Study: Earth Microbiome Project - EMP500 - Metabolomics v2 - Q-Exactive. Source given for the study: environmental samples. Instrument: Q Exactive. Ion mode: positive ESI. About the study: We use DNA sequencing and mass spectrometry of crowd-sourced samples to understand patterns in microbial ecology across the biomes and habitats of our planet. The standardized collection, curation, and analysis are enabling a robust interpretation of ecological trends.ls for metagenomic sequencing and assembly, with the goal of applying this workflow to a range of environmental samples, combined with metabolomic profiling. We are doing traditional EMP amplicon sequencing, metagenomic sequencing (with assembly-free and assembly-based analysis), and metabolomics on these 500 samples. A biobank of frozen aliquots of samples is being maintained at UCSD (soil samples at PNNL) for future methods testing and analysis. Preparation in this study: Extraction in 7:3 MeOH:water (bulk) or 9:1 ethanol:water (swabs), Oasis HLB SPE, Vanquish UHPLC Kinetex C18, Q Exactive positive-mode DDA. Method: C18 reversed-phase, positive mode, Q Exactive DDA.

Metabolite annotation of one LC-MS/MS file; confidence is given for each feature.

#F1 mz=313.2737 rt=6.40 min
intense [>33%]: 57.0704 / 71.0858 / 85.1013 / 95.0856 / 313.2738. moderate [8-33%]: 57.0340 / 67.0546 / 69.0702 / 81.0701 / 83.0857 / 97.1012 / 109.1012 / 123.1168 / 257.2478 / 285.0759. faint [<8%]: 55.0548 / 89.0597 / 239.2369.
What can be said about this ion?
Composition C19H37O3+; not identified further. Class: Glycerolipids. Confidence 1.00.
Annotated peaks: m/z 55.0548 C4H7+; m/z 57.0340 C3H5O+; m/z 57.0704 C4H9+; m/z 67.0546 C5H7+; m/z 69.0702 C5H9+; m/z 71.0858 C5H11+; m/z 81.0701 C6H9+; m/z 83.0857 C6H11+; m/z 85.1013 C6H13+; m/z 95.0856 C7H11+; m/z 97.1012 C7H13+; m/z 109.1012 C8H13+; m/z 123.1168 C9H15+; m/z 239.2369 C16H31O+; m/z 257.2478 C16H33O2+; m/z 313.2738 C19H37O3+ (precursor)

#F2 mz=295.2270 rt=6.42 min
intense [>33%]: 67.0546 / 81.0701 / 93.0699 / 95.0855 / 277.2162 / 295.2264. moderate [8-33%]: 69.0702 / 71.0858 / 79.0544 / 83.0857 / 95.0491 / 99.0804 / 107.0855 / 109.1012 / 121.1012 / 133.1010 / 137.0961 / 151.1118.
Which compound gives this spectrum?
Composition C18H31O3+; not identified further. Confidence 1.00.
Annotated peaks: m/z 67.0546 C5H7+; m/z 69.0702 C5H9+; m/z 71.0858 C5H11+; m/z 79.0544 C6H7+; m/z 81.0701 C6H9+; m/z 83.0857 C6H11+; m/z 93.0699 C7H9+; m/z 95.0491 C6H7O+; m/z 95.0855 C7H11+; m/z 99.0804 C6H11O+; m/z 107.0855 C8H11+; m/z 109.1012 C8H13+; m/z 137.0961 C9H13O+; m/z 151.1118 C10H15O+; m/z 277.2162 C18H29O2+; m/z 295.2264 C18H31O3+ (precursor)

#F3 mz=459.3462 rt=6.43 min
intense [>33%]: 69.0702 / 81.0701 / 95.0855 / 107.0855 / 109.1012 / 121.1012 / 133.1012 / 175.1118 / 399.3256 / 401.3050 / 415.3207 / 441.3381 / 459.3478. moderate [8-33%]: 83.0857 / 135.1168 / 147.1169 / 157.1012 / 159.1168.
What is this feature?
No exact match. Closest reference: Ergosterol peroxide, CC(C)C(C)C=CC(C)C1CCC2C1(C)CCC1C23C=CC2(CC(O)CCC12C)OO3 ([M+H]+ 429.3363), shifted by +30.0106 (+CH2O). Ion C29H47O4+, neutral C29H46O4. The formula is firmer than the structure.
Annotated peaks: m/z 69.0702 C5H9+; m/z 81.0701 C6H9+; m/z 83.0857 C6H11+; m/z 95.0855 C7H11+; m/z 107.0855 C8H11+; m/z 109.1012 C8H13+; m/z 147.1169 C11H15+; m/z 157.1012 C12H13+; m/z 159.1168 C12H15+; m/z 175.1118 C12H15O+; m/z 459.3478 C29H47O4+ (precursor)

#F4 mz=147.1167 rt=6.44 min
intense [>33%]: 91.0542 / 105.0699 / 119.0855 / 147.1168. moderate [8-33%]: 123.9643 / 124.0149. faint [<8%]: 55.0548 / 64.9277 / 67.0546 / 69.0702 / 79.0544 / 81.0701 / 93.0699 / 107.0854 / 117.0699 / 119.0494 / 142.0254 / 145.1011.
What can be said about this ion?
Composition C11H15+; not identified further. Confidence 1.00.
Annotated peaks: m/z 55.0548 C4H7+; m/z 67.0546 C5H7+; m/z 79.0544 C6H7+; m/z 81.0701 C6H9+; m/z 91.0542 C7H7+; m/z 93.0699 C7H9+; m/z 105.0699 C8H9+; m/z 117.0699 C9H9+; m/z 119.0855 C9H11+; m/z 147.1168 C11H15+ (precursor)

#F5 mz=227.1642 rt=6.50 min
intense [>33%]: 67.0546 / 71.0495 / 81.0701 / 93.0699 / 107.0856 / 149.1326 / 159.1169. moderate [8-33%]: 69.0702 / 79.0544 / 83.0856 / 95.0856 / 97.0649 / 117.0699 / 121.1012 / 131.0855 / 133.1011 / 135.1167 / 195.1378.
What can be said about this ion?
Ion C13H23O3+, likely [M+H]+ of C13H22O3; structure open. Class: Fatty Acyls. Confidence 0.78.
Annotated peaks: m/z 67.0546 C5H7+; m/z 69.0702 C5H9+; m/z 71.0495 C4H7O+; m/z 79.0544 C6H7+; m/z 81.0701 C6H9+; m/z 83.0856 C6H11+; m/z 93.0699 C7H9+; m/z 95.0856 C7H11+; m/z 97.0649 C6H9O+; m/z 107.0856 C8H11+; m/z 117.0699 C9H9+; m/z 131.0855 C10H11+; m/z 149.1326 C11H17+; m/z 159.1169 C12H15+; m/z 195.1378 C12H19O2+

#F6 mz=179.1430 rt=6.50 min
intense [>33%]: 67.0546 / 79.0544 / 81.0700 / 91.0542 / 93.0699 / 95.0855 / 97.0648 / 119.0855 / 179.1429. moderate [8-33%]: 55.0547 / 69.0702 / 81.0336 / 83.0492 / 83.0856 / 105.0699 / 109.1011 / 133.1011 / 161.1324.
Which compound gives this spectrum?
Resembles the [M+H-H2O]+ spectrum of FA 18:2 (m/z 263.2369); the precursor differs by -C6H12. Ion formula C12H19O+.
Annotated peaks: m/z 55.0547 C4H7+; m/z 67.0546 C5H7+; m/z 69.0702 C5H9+; m/z 79.0544 C6H7+; m/z 81.0700 C6H9+; m/z 83.0492 C5H7O+; m/z 83.0856 C6H11+; m/z 91.0542 C7H7+; m/z 93.0699 C7H9+; m/z 95.0855 C7H11+; m/z 97.0648 C6H9O+; m/z 105.0699 C8H9+; m/z 109.1011 C8H13+; m/z 119.0855 C9H11+; m/z 161.1324 C12H17+; m/z 179.1429 C12H19O+ (precursor)

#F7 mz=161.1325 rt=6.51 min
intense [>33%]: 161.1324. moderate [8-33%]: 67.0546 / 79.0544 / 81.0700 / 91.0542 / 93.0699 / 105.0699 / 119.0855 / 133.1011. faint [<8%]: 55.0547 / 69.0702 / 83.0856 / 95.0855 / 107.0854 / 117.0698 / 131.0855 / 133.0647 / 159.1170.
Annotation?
Composition C12H17+; not identified further. Confidence 0.99.
Annotated peaks: m/z 55.0547 C4H7+; m/z 67.0546 C5H7+; m/z 69.0702 C5H9+; m/z 79.0544 C6H7+; m/z 81.0700 C6H9+; m/z 91.0542 C7H7+; m/z 93.0699 C7H9+; m/z 95.0855 C7H11+; m/z 105.0699 C8H9+; m/z 107.0854 C8H11+; m/z 117.0698 C9H9+; m/z 119.0855 C9H11+; m/z 161.1324 C12H17+ (precursor)

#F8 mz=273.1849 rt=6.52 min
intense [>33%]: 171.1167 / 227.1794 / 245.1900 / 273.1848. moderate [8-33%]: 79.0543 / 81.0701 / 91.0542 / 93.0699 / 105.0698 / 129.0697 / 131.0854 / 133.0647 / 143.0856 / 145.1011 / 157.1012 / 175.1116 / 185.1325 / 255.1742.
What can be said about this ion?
Composition C18H25O2+; not identified further. Confidence 1.00.
Annotated peaks: m/z 79.0543 C6H7+; m/z 81.0701 C6H9+; m/z 91.0542 C7H7+; m/z 93.0699 C7H9+; m/z 105.0698 C8H9+; m/z 129.0697 C10H9+; m/z 131.0854 C10H11+; m/z 133.0647 C9H9O+; m/z 143.0856 C11H11+; m/z 145.1011 C11H13+; m/z 157.1012 C12H13+; m/z 171.1167 C13H15+; m/z 175.1116 C12H15O+; m/z 185.1325 C14H17+; m/z 227.1794 C17H23+; m/z 245.1900 C17H25O+; m/z 255.1742 C18H23O+; m/z 273.1848 C18H25O2+ (precursor)

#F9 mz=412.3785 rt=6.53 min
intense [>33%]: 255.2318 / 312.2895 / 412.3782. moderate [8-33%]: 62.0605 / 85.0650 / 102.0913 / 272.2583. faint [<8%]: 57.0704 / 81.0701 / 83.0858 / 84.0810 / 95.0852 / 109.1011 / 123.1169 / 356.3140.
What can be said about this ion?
Ion C25H50NO3+, likely [M+H]+ of C25H49NO3; structure open. Class: Fatty Acyls. Confidence 0.89.
Chance of each structure for C25H49NO3 [M+H]+: CCCCCCCCCCCCCC(=O)OCCN1C(C)(C)CC(O)CC1(C)C (in silico), p=18%; something else, p=82%
Annotated peaks: m/z 57.0704 C4H9+; m/z 62.0605 C2H8NO+; m/z 81.0701 C6H9+; m/z 84.0810 C5H10N+; m/z 85.0650 C5H9O+; m/z 102.0913 C5H12NO+; m/z 123.1169 C9H15+; m/z 255.2318 C16H31O2+; m/z 272.2583 C16H34NO2+; m/z 312.2895 C19H38NO2+; m/z 412.3782 C25H50NO3+ (precursor)

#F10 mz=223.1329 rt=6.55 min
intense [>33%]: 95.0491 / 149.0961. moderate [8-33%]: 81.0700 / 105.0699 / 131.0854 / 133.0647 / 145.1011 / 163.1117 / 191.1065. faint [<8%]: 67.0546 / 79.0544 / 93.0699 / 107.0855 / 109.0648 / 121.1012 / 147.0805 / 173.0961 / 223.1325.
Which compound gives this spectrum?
Composition C13H19O3+; not identified further. Confidence 1.00.
Annotated peaks: m/z 79.0544 C6H7+; m/z 81.0700 C6H9+; m/z 93.0699 C7H9+; m/z 95.0491 C6H7O+; m/z 105.0699 C8H9+; m/z 107.0855 C8H11+; m/z 109.0648 C7H9O+; m/z 131.0854 C10H11+; m/z 133.0647 C9H9O+; m/z 145.1011 C11H13+; m/z 149.0961 C10H13O+; m/z 163.1117 C11H15O+; m/z 173.0961 C12H13O+; m/z 191.1065 C12H15O2+; m/z 223.1325 C13H19O3+ (precursor)

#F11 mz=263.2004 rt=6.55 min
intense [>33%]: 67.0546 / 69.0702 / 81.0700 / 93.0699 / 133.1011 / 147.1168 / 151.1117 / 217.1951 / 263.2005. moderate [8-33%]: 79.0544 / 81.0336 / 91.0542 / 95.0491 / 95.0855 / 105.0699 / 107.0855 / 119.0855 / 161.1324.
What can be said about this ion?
Composition C17H27O2+; not identified further. Confidence 1.00.
Annotated peaks: m/z 67.0546 C5H7+; m/z 69.0702 C5H9+; m/z 79.0544 C6H7+; m/z 81.0336 C5H5O+; m/z 81.0700 C6H9+; m/z 91.0542 C7H7+; m/z 93.0699 C7H9+; m/z 95.0491 C6H7O+; m/z 95.0855 C7H11+; m/z 105.0699 C8H9+; m/z 107.0855 C8H11+; m/z 119.0855 C9H11+; m/z 147.1168 C11H15+; m/z 151.1117 C10H15O+; m/z 161.1324 C12H17+; m/z 217.1951 C16H25+; m/z 263.2005 C17H27O2+ (precursor)

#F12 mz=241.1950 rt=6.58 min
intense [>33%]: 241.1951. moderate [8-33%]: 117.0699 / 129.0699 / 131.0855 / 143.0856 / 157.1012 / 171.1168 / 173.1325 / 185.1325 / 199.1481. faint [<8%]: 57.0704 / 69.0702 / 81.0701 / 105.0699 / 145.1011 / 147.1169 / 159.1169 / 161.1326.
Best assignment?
Composition C18H25+; not identified further. Confidence 0.99.
Annotated peaks: m/z 57.0704 C4H9+; m/z 69.0702 C5H9+; m/z 81.0701 C6H9+; m/z 105.0699 C8H9+; m/z 117.0699 C9H9+; m/z 129.0699 C10H9+; m/z 131.0855 C10H11+; m/z 143.0856 C11H11+; m/z 145.1011 C11H13+; m/z 147.1169 C11H15+; m/z 157.1012 C12H13+; m/z 159.1169 C12H15+; m/z 161.1326 C12H17+; m/z 171.1168 C13H15+; m/z 173.1325 C13H17+; m/z 185.1325 C14H17+; m/z 199.1481 C15H19+; m/z 241.1951 C18H25+ (precursor)

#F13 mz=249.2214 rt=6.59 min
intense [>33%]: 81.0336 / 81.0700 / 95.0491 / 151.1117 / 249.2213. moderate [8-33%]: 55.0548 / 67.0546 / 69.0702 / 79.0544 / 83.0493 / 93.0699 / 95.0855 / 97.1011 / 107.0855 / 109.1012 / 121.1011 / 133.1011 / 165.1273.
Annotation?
Composition C17H29O+; not identified further. Confidence 0.98.
Annotated peaks: m/z 55.0548 C4H7+; m/z 67.0546 C5H7+; m/z 69.0702 C5H9+; m/z 79.0544 C6H7+; m/z 81.0336 C5H5O+; m/z 81.0700 C6H9+; m/z 83.0493 C5H7O+; m/z 93.0699 C7H9+; m/z 95.0491 C6H7O+; m/z 95.0855 C7H11+; m/z 97.1011 C7H13+; m/z 107.0855 C8H11+; m/z 109.1012 C8H13+; m/z 151.1117 C10H15O+; m/z 165.1273 C11H17O+; m/z 249.2213 C17H29O+ (precursor)

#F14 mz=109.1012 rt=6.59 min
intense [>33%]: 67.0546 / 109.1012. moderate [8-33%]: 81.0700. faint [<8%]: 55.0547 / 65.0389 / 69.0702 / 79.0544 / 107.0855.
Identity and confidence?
Composition C8H13+; not identified further. Confidence 1.00.
Annotated peaks: m/z 55.0547 C4H7+; m/z 67.0546 C5H7+; m/z 79.0544 C6H7+; m/z 81.0700 C6H9+; m/z 109.1012 C8H13+ (precursor)

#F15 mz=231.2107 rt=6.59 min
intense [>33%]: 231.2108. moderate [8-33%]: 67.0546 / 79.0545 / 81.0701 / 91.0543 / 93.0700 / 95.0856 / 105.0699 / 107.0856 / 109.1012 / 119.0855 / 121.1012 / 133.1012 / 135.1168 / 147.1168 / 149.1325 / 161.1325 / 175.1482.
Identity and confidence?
Composition C17H27+; not identified further. Confidence 1.00.
Annotated peaks: m/z 67.0546 C5H7+; m/z 79.0545 C6H7+; m/z 81.0701 C6H9+; m/z 91.0543 C7H7+; m/z 93.0700 C7H9+; m/z 95.0856 C7H11+; m/z 105.0699 C8H9+; m/z 107.0856 C8H11+; m/z 109.1012 C8H13+; m/z 119.0855 C9H11+; m/z 147.1168 C11H15+; m/z 149.1325 C11H17+; m/z 161.1325 C12H17+; m/z 175.1482 C13H19+; m/z 231.2108 C17H27+ (precursor)

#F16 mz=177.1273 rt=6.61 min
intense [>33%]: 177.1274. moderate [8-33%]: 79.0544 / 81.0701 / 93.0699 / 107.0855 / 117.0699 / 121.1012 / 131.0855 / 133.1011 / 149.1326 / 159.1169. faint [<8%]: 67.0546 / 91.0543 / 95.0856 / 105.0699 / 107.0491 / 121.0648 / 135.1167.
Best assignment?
Composition C12H17O+; not identified further. Confidence 1.00.
Annotated peaks: m/z 67.0546 C5H7+; m/z 79.0544 C6H7+; m/z 81.0701 C6H9+; m/z 91.0543 C7H7+; m/z 93.0699 C7H9+; m/z 95.0856 C7H11+; m/z 105.0699 C8H9+; m/z 107.0491 C7H7O+; m/z 107.0855 C8H11+; m/z 117.0699 C9H9+; m/z 121.0648 C8H9O+; m/z 131.0855 C10H11+; m/z 149.1326 C11H17+; m/z 159.1169 C12H15+; m/z 177.1274 C12H17O+ (precursor)

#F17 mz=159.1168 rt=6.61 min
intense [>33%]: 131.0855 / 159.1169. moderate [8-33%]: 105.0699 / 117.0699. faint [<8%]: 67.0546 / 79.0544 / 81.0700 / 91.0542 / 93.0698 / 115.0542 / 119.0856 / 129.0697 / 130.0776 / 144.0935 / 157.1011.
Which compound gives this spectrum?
Composition C12H15+; not identified further. Confidence 1.00.
Annotated peaks: m/z 67.0546 C5H7+; m/z 79.0544 C6H7+; m/z 81.0700 C6H9+; m/z 91.0542 C7H7+; m/z 93.0698 C7H9+; m/z 105.0699 C8H9+; m/z 117.0699 C9H9+; m/z 129.0697 C10H9+; m/z 131.0855 C10H11+; m/z 144.0935 C11H12+•; m/z 159.1169 C12H15+ (precursor)

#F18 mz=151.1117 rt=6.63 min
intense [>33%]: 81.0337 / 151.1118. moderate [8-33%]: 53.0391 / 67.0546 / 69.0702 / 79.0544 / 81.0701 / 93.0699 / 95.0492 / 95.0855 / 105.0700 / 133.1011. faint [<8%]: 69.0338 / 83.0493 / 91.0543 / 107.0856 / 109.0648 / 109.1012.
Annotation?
Composition C10H15O+; not identified further. Confidence 1.00. Possibly an in-source product of F13.
Annotated peaks: m/z 53.0391 C4H5+; m/z 67.0546 C5H7+; m/z 69.0338 C4H5O+; m/z 69.0702 C5H9+; m/z 79.0544 C6H7+; m/z 81.0337 C5H5O+; m/z 81.0701 C6H9+; m/z 83.0493 C5H7O+; m/z 91.0543 C7H7+; m/z 93.0699 C7H9+; m/z 95.0492 C6H7O+; m/z 95.0855 C7H11+; m/z 105.0700 C8H9+; m/z 107.0856 C8H11+; m/z 109.0648 C7H9O+; m/z 109.1012 C8H13+; m/z 151.1118 C10H15O+ (precursor)

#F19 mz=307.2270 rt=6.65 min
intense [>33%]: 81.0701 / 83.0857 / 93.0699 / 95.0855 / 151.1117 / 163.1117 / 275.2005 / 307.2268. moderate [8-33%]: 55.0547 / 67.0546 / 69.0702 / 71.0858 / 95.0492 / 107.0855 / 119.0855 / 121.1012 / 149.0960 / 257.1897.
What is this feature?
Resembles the [M+H-H2O]+ spectrum of FA 18:3;O2 (m/z 293.2111); the precursor differs by +CH2. Ion formula C19H31O3+. Reads as one more CH2 (methylated form or homolog). The formula is firmer than the structure.
Annotated peaks: m/z 55.0547 C4H7+; m/z 67.0546 C5H7+; m/z 69.0702 C5H9+; m/z 71.0858 C5H11+; m/z 81.0701 C6H9+; m/z 83.0857 C6H11+; m/z 93.0699 C7H9+; m/z 95.0492 C6H7O+; m/z 95.0855 C7H11+; m/z 107.0855 C8H11+; m/z 119.0855 C9H11+; m/z 149.0960 C10H13O+; m/z 151.1117 C10H15O+; m/z 163.1117 C11H15O+; m/z 275.2005 C18H27O2+; m/z 307.2268 C19H31O3+ (precursor)

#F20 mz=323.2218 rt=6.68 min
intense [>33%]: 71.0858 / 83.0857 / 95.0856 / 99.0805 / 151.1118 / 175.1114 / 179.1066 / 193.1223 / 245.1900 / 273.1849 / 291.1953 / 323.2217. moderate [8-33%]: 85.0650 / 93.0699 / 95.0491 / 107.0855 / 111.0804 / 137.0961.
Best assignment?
Composition C19H31O4+; not identified further. Confidence 1.00.
Annotated peaks: m/z 71.0858 C5H11+; m/z 83.0857 C6H11+; m/z 85.0650 C5H9O+; m/z 93.0699 C7H9+; m/z 95.0491 C6H7O+; m/z 95.0856 C7H11+; m/z 99.0805 C6H11O+; m/z 107.0855 C8H11+; m/z 111.0804 C7H11O+; m/z 137.0961 C9H13O+; m/z 151.1118 C10H15O+; m/z 175.1114 C12H15O+; m/z 179.1066 C11H15O2+; m/z 193.1223 C12H17O2+; m/z 245.1900 C17H25O+; m/z 273.1849 C18H25O2+; m/z 291.1953 C18H27O3+; m/z 323.2217 C19H31O4+ (precursor)

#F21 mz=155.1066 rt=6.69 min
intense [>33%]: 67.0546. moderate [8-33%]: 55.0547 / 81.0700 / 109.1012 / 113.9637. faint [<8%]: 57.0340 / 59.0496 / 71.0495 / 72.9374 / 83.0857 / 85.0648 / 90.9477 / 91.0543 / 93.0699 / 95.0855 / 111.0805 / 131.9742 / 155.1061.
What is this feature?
Composition C9H15O2+; not identified further. Confidence 1.00.
Annotated peaks: m/z 55.0547 C4H7+; m/z 59.0496 C3H7O+; m/z 67.0546 C5H7+; m/z 71.0495 C4H7O+; m/z 81.0700 C6H9+; m/z 83.0857 C6H11+; m/z 91.0543 C7H7+; m/z 95.0855 C7H11+; m/z 109.1012 C8H13+; m/z 155.1061 C9H15O2+ (precursor)

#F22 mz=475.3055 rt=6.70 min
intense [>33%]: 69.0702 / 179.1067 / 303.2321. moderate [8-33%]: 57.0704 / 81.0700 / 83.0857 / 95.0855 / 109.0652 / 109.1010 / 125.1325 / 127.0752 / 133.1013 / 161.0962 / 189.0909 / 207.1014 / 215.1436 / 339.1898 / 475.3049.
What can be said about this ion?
Composition C28H43O6+; not identified further. Confidence 0.94.
Annotated peaks: m/z 57.0704 C4H9+; m/z 69.0702 C5H9+; m/z 81.0700 C6H9+; m/z 83.0857 C6H11+; m/z 95.0855 C7H11+; m/z 109.0652 C7H9O+; m/z 109.1010 C8H13+; m/z 125.1325 C9H17+; m/z 127.0752 C7H11O2+; m/z 161.0962 C11H13O+; m/z 179.1067 C11H15O2+; m/z 189.0909 C12H13O2+; m/z 207.1014 C12H15O3+; m/z 215.1436 C15H19O+; m/z 303.2321 C20H31O2+; m/z 475.3049 C28H43O6+ (precursor)

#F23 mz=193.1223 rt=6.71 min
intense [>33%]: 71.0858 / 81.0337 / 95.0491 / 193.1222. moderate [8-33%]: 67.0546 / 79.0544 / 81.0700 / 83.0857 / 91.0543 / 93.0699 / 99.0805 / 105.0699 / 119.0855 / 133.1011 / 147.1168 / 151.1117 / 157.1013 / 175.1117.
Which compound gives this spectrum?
Composition C12H17O2+; not identified further. May be an in-source fragment. Confidence 0.99.
Annotated peaks: m/z 67.0546 C5H7+; m/z 71.0858 C5H11+; m/z 79.0544 C6H7+; m/z 81.0337 C5H5O+; m/z 81.0700 C6H9+; m/z 83.0857 C6H11+; m/z 91.0543 C7H7+; m/z 93.0699 C7H9+; m/z 95.0491 C6H7O+; m/z 99.0805 C6H11O+; m/z 105.0699 C8H9+; m/z 119.0855 C9H11+; m/z 147.1168 C11H15+; m/z 151.1117 C10H15O+; m/z 157.1013 C12H13+; m/z 175.1117 C12H15O+; m/z 193.1222 C12H17O2+ (precursor)

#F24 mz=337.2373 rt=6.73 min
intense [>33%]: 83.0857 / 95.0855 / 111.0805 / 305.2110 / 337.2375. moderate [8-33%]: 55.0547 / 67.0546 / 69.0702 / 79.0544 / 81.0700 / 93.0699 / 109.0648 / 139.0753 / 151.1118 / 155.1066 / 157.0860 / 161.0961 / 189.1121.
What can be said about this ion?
Composition C20H33O4+; not identified further. Confidence 1.00.
Annotated peaks: m/z 55.0547 C4H7+; m/z 67.0546 C5H7+; m/z 69.0702 C5H9+; m/z 79.0544 C6H7+; m/z 81.0700 C6H9+; m/z 83.0857 C6H11+; m/z 93.0699 C7H9+; m/z 95.0855 C7H11+; m/z 109.0648 C7H9O+; m/z 111.0805 C7H11O+; m/z 139.0753 C8H11O2+; m/z 151.1118 C10H15O+; m/z 155.1066 C9H15O2+; m/z 157.0860 C8H13O3+; m/z 161.0961 C11H13O+; m/z 189.1121 C9H17O4+; m/z 305.2110 C19H29O3+; m/z 337.2375 C20H33O4+ (precursor)

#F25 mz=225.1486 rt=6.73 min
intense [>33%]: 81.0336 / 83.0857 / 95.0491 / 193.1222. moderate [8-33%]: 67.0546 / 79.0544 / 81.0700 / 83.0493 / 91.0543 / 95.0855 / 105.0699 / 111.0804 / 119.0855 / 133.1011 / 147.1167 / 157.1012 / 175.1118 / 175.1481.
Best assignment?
Ion C13H21O3+, likely [M+H]+ of C13H20O3; structure open. Confidence 0.97.
Chance of each structure for C13H20O3 [M+H]+: methyl 8-(furan-2-yl)octanoate, COC(=O)CCCCCCCc1ccco1, p=18%; something else, p=82%
Annotated peaks: m/z 67.0546 C5H7+; m/z 79.0544 C6H7+; m/z 81.0336 C5H5O+; m/z 81.0700 C6H9+; m/z 83.0493 C5H7O+; m/z 83.0857 C6H11+; m/z 91.0543 C7H7+; m/z 95.0491 C6H7O+; m/z 95.0855 C7H11+; m/z 105.0699 C8H9+; m/z 111.0804 C7H11O+; m/z 119.0855 C9H11+; m/z 147.1167 C11H15+; m/z 157.1012 C12H13+; m/z 175.1118 C12H15O+; m/z 193.1222 C12H17O2+

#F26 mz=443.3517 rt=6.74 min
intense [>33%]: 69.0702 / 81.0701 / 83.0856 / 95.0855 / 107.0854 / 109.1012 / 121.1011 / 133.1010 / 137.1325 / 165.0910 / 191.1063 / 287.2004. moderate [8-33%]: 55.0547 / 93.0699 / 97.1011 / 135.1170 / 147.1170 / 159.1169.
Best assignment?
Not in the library, but it fragments like Ergosterol peroxide (CC(C)C(C)C=CC(C)C1CCC2C1(C)CCC1C23C=CC2(CC(O)CCC12C)OO3) offset by +14.0157 = +CH2. So [M+H]+ of C29H46O3. Probably one more CH2 (methylated form or homolog); the site is not known. The formula is firmer than the structure.
Annotated peaks: m/z 55.0547 C4H7+; m/z 69.0702 C5H9+; m/z 81.0701 C6H9+; m/z 83.0856 C6H11+; m/z 93.0699 C7H9+; m/z 95.0855 C7H11+; m/z 97.1011 C7H13+; m/z 107.0854 C8H11+; m/z 109.1012 C8H13+; m/z 137.1325 C10H17+; m/z 147.1170 C11H15+; m/z 159.1169 C12H15+; m/z 191.1063 C12H15O2+

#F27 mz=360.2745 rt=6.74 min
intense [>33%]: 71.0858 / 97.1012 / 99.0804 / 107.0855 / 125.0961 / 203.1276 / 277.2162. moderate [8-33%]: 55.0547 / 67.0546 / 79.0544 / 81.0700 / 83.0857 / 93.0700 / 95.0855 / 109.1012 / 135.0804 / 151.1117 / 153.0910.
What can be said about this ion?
Best ion formula, uncertain: C19H38NO5+. Confidence 0.89.
Annotated peaks: m/z 55.0547 C4H7+; m/z 67.0546 C5H7+; m/z 71.0858 C5H11+; m/z 79.0544 C6H7+; m/z 81.0700 C6H9+; m/z 83.0857 C6H11+; m/z 93.0700 C7H9+; m/z 95.0855 C7H11+; m/z 97.1012 C7H13+; m/z 99.0804 C6H11O+; m/z 107.0855 C8H11+; m/z 109.1012 C8H13+; m/z 125.0961 C8H13O+; m/z 135.0804 C9H11O+; m/z 151.1117 C10H15O+; m/z 153.0910 C9H13O2+; m/z 203.1276 C10H19O4+; m/z 277.2162 C18H29O2+

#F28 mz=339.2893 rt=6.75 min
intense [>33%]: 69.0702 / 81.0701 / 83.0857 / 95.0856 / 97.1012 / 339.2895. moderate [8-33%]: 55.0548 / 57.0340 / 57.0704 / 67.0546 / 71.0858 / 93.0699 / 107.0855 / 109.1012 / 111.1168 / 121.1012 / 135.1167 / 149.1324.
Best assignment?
Ion C21H39O3+, likely [M+H-H2O]+ of C21H40O4; structure open. Class: Glycerolipids. Confidence 0.98.
Annotated peaks: m/z 55.0548 C4H7+; m/z 57.0340 C3H5O+; m/z 57.0704 C4H9+; m/z 67.0546 C5H7+; m/z 69.0702 C5H9+; m/z 71.0858 C5H11+; m/z 81.0701 C6H9+; m/z 83.0857 C6H11+; m/z 93.0699 C7H9+; m/z 95.0856 C7H11+; m/z 97.1012 C7H13+; m/z 107.0855 C8H11+; m/z 109.1012 C8H13+; m/z 111.1168 C8H15+; m/z 149.1324 C11H17+; m/z 339.2895 C21H39O3+ (precursor)

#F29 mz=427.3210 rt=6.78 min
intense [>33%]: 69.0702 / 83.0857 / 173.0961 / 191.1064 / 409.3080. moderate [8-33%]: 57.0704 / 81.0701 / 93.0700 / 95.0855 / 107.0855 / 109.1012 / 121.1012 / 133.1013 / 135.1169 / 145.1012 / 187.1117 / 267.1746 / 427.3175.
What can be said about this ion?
Composition C28H43O3+; not identified further. Confidence 1.00.
Annotated peaks: m/z 57.0704 C4H9+; m/z 69.0702 C5H9+; m/z 81.0701 C6H9+; m/z 83.0857 C6H11+; m/z 93.0700 C7H9+; m/z 95.0855 C7H11+; m/z 107.0855 C8H11+; m/z 109.1012 C8H13+; m/z 145.1012 C11H13+; m/z 173.0961 C12H13O+; m/z 187.1117 C13H15O+; m/z 191.1064 C12H15O2+; m/z 267.1746 C19H23O+; m/z 427.3175 C28H43O3+ (precursor)
